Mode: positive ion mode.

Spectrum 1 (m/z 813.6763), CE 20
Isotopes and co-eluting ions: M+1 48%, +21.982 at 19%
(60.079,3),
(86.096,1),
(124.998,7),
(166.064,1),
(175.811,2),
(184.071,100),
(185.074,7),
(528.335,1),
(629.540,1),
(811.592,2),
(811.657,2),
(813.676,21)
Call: sphingomyelin; SM 42:2;O2; C47H93N2O6P; [M+H]+. RT 13.8 min.
Annotated peaks: m/z 184.071 C5H15NO4P+; m/z 813.676 C47H94N2O6P+ precursor

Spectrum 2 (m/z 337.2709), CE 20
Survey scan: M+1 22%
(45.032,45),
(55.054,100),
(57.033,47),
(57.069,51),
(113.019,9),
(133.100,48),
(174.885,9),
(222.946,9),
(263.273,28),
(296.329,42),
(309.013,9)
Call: The ion is C21H37O3+. RT 13.8 min.
Annotated peaks: m/z 55.054 C4H7+; m/z 57.033 C3H5O+; m/z 57.069 C4H9+; m/z 133.100 C10H13+

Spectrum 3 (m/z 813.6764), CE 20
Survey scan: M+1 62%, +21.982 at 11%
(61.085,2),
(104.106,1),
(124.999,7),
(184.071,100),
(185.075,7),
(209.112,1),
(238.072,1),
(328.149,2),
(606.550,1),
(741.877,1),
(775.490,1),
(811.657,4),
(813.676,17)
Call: Lipid: SM 42:2;O2 (C47H93N2O6P, [M+H]+). RT 13.8 min.
Annotated peaks: m/z 124.999 C2H6O4P+; m/z 184.071 C5H15NO4P+; m/z 813.676 C47H94N2O6P+ precursor

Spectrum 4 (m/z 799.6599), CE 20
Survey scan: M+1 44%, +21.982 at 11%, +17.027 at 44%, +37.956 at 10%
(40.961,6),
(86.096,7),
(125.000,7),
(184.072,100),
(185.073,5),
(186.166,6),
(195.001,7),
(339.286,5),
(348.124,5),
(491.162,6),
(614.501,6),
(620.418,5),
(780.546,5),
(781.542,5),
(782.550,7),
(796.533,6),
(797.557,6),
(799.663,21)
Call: Fragments are those of a sphingomyelin. Mass fits SM 41:2;O2, C46H91N2O6P, as [M+H]+. RT 13.8 min.
Annotated peaks: m/z 86.096 C5H12N+; m/z 184.072 C5H15NO4P+; m/z 339.286 C21H39O3+; m/z 799.663 C46H92N2O6P+ precursor

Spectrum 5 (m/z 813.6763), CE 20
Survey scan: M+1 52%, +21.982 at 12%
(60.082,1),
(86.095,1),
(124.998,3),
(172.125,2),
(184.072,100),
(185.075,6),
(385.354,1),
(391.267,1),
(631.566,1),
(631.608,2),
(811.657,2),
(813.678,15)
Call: SM 42:2;O2, C47H93N2O6P, [M+H]+; sphingomyelin by its class-specific fragments. RT 13.8 min.
Annotated peaks: m/z 184.072 C5H15NO4P+; m/z 813.678 C47H94N2O6P+ precursor

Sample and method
Organism: Homo sapiens
Mass spectrometer: Bruker TIMS tof MS
Sample metadata: material: urine; extract: FASP residue (concentrate); chromatography: Reversed phase; Bruker Intensity Solo 1.8 C18-2 (2.1 × 100 mm 1.8 μm 90 Å)
Project: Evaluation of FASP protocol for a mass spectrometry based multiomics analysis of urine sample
